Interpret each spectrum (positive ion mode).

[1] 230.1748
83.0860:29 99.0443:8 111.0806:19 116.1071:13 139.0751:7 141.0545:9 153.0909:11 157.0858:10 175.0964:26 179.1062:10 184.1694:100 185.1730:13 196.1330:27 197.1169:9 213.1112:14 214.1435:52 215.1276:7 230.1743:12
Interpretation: C12H24NO3+; most likely C12H23NO3 as [M+H]+. No structure assigned. (p = 0.91). Elutes at 2.2 min.
Fragment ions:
  83.0860 C6H11+
  99.0443 C5H7O2+
  111.0806 C7H11O+
  116.1071 C6H14NO+
  153.0909 C9H13O2+ (loss of C3H11NO)
  157.0858 C8H13O3+ (loss of C4H11N)
  184.1694 C11H22NO+ (loss of CH2O2)
  196.1330 C11H18NO2+ (loss of CH6O)
  214.1435 C11H20NO3+ (loss of CH4)
  230.1743 C12H24NO3+ (precursor)

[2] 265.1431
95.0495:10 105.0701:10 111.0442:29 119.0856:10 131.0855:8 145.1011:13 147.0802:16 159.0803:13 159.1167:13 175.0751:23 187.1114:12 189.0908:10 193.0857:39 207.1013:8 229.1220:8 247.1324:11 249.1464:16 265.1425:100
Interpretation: The ion is C15H21O4+. (p = 1.00). Elutes at 2.2 min.
Fragment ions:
  95.0495 C6H7O+
  105.0701 C8H9+
  111.0442 C6H7O2+
  119.0856 C9H11+
  131.0855 C10H11+
  145.1011 C11H13+
  147.0802 C10H11O+
  159.0803 C11H11O+
  159.1167 C12H15+
  175.0751 C11H11O2+ (loss of C4H10O2)
  187.1114 C13H15O+ (loss of C2H6O3)
  189.0908 C12H13O2+ (loss of C3H8O2)
  193.0857 C11H13O3+ (loss of C4H8O)
  207.1013 C12H15O3+ (loss of C3H6O)
  229.1220 C15H17O2+ (loss of 2 H2O)
  247.1324 C15H19O3+ (loss of H2O)
  265.1425 C15H21O4+ (precursor)

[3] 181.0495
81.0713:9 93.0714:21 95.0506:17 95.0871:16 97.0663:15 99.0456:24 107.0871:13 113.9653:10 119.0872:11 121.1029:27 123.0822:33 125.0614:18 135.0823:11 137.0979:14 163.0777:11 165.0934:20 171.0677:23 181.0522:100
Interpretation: No annotation. Elutes at 2.2 min.

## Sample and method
Listed for the study as a whole: Homo sapiens, environmental samples
Instrument: Orbitrap (Q-Exactive)
Preparation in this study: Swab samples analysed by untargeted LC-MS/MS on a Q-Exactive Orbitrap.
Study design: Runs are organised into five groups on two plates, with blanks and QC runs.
Material: swab
